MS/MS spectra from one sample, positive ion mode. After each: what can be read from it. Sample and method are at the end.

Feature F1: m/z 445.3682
201.1624 <1.00> [C15H21+] | 219.1741 <0.82> [C15H23O+] | 409.3488 <0.49> | 233.1883 <0.41> [C16H25O+] |
145.1013 <0.40> [C11H13+] | 159.1168 <0.37> [C12H15+] | 147.1169 <0.37> [C11H15+] | 427.3544 <0.36> [C29H47O2+ loss of H2O] |
173.1320 <0.33> [C13H17+] | 177.1635 <0.32> [C13H21+] | 215.1774 <0.29> [C16H23+] | 187.1482 <0.29> [C14H19+] |
163.1468 <0.27> [C12H19+] | 149.1296 <0.26> | 97.0667 <0.24> | 189.1637 <0.24> [C14H21+] |
121.1032 <0.24> | 161.1325 <0.23> [C12H17+] | 119.0852 <0.23> [C9H11+] | 95.0867 <0.23> |
191.1786 <0.23> [C14H23+] | 133.1041 <0.21> | 283.2415 <0.20> [C21H31+] | 135.1174 <0.20> |
131.0844 <0.19> [C10H11+] | 175.1472 <0.19> [C13H19+] | 202.1661 <0.19> | 410.3519 <0.18> |
428.3621 <0.18> [C29H48O2+•] | 205.1566 <0.16> | 217.1949 <0.16> [C16H25+] | 203.1744 <0.16> |
301.2490 <0.15> | 232.2103 <0.14> | 257.2236 <0.13> | 105.0744 <0.13>
-> Ion formula C29H49O3+; adduct and structure open. Confidence 1.00. Eluted at 372 s.

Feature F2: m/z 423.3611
189.1634 <1.00> [C14H21+] | 201.1620 <0.33> [C15H21+] | 203.1791 <0.31> [C15H23+] | 147.1167 <0.26> [C11H15+] |
119.0853 <0.20> [C9H11+] | 175.1470 <0.19> [C13H19+] | 149.1334 <0.19> | 177.1620 <0.18> |
121.0987 <0.15> | 123.1170 <0.12> [C9H15+] | 109.0989 <0.12> | 229.1967 <0.11> |
213.1641 <0.11> [C16H21+] | 233.1978 <0.11> | 217.1584 <0.09> [C15H21O+] | 159.1181 <0.09> |
173.1314 <0.09> [C13H17+] | 207.1748 <0.08> | 131.0874 <0.08> | 133.1002 <0.08> [C10H13+] |
227.1777 <0.08> [C17H23+] | 153.0888 <0.08> | 421.3403 <0.08> | 95.0854 <0.08> [C7H11+] |
107.0872 <0.08> | 135.1200 <0.08> | 209.1377 <0.08> | 379.3376 <0.08> |
283.2434 <0.07> | 120.0800 <0.07> | 207.0122 <0.07> | 231.2068 <0.07> |
146.1076 <0.07> | 176.1514 <0.07> | 189.1366 <0.07> | 217.1929 <0.07>
-> Ion formula C30H47O+; adduct and structure open. Likely class: Prenol lipids. Confidence 0.98. Eluted at 442 s.

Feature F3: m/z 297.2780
135.1164 <1.00> [C10H15+] | 121.1001 <0.83> [C9H13+] | 93.0699 <0.75> [C7H9+] | 107.0850 <0.73> [C8H11+] |
95.0857 <0.67> [C7H11+] | 149.1317 <0.53> [C11H17+] | 109.1013 <0.52> [C8H13+] | 247.2400 <0.44> [C18H31+ loss of CH6O2] |
97.0655 <0.38> | 163.1482 <0.32> [C12H19+] | 111.0801 <0.29> [C7H11O+] | 191.1801 <0.28> |
97.0998 <0.26> [C7H13+] | 91.0521 <0.24> | 111.1153 <0.23> | 125.0945 <0.23> |
265.2502 <0.21> [C18H33O+ loss of CH4O] | 177.1618 <0.20> | 153.1264 <0.16> [C10H17O+] | 123.1171 <0.14> [C9H15+] |
94.0725 <0.13> | 108.0904 <0.12> | 105.0688 <0.11> [C8H9+] | 83.0876 <0.11> |
248.2424 <0.10> | 209.1880 <0.09> [C14H25O+ loss of C5H12O] | 205.1954 <0.09> | 82.0733 <0.09> |
167.1420 <0.07> [C11H19O+] | 223.2039 <0.07> [C15H27O+ loss of C4H10O] | 136.1208 <0.07> | 139.1122 <0.07> |
83.0496 <0.06> [C5H7O+] | 266.2556 <0.06> | 150.1328 <0.06> | 133.1001 <0.06> [C10H13+]
-> [M+H]+ of FA 18:1 methyl ester, C19H36O2. Confidence 0.91. Eluted at 479 s.

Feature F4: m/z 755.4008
468.2502 <1.00> | 213.1240 <0.53> | 469.2531 <0.28> | 467.2425 <0.22> |
183.1141 <0.21> [C6H16FN2O3+] | 182.1037 <0.19> | 212.1178 <0.17> | 184.1140 <0.09> |
214.1268 <0.06> | 470.2643 <0.05> | 181.0995 <0.04> | 468.2046 <0.03> |
190.0845 <0.03> | 329.1643 <0.03> | 436.0791 <0.02> | 368.2187 <0.02> |
211.1311 <0.02> | 466.2434 <0.02> | 191.0939 <0.02> | 455.2439 <0.02> |
215.1166 <0.02> | 357.1852 <0.02> | 696.3145 <0.02> | 158.9589 <0.02> |
672.0310 <0.02>
-> Formula C41H51FN8O5 ([M+H]+), rings plus double bonds: 20. No structure assigned. Eluted at 496 s.

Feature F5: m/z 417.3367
255.2101 <1.00> [C19H27+] | 273.2201 <0.30> [C19H29O+] | 256.2137 <0.22> | 189.0084 <0.16> |
161.1317 <0.14> [C12H17+] | 145.0998 <0.12> [C11H13+] | 147.1154 <0.12> [C11H15+] | 174.9916 <0.12> |
213.0433 <0.10> | 415.2701 <0.09> | 274.2254 <0.09> | 109.1005 <0.08> [C8H13+] |
159.1157 <0.08> [C12H15+] | 339.1852 <0.07> | 255.0878 <0.07> | 175.1429 <0.06> |
225.0277 <0.06> | 281.1008 <0.06> | 417.3375 <0.05> [C27H45O3+ (precursor)] | 171.0249 <0.05> |
130.9969 <0.05> | 251.1144 <0.05> | 181.0488 <0.05> | 141.9823 <0.05> |
149.1445 <0.05> | 135.1147 <0.05> | 295.2480 <0.05> | 241.0750 <0.05> |
275.2422 <0.04> | 160.1221 <0.04> | 169.0317 <0.04> | 403.0992 <0.04> |
237.1077 <0.04> | 276.1799 <0.04> | 142.9990 <0.04> | 191.1504 <0.04>
-> Ion formula C27H45O3+; adduct and structure open. Likely class: Steroids and steroid derivatives. Confidence 0.98. Eluted at 506 s.
Ranked candidates for C27H44O3 [M+H]+: 0.36 Tigogenin, CC1CCC2(OC1)OC1CC3C4CCC5CC(O)CCC5(C)C4CCC3(C)C1C2C; 0.08 CC1=C(CCC(C)CO)OC2CC3C4CCC5CC(O)CCC5(C)C4CCC3(C)C12; 0.06 CC1CCC2(OC1)OC1CC3C4CCC5CCC(O)CC5(C)C4CCC3(C)C1C2C; 0.03 CC1CCC2(OC1)OC1CC3C4CCC5CCCCC5(C)C4CC(O)C3(C)C1C2C; 0.47 none of these

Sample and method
Organism: Mus musculus
MS platform: impact
Sample: method: C18 RP-UHPLC, Bruker Maxis Impact, positive ESI; material: caecum tissue; extract: methanol-water (1:1); health: healthy
Study: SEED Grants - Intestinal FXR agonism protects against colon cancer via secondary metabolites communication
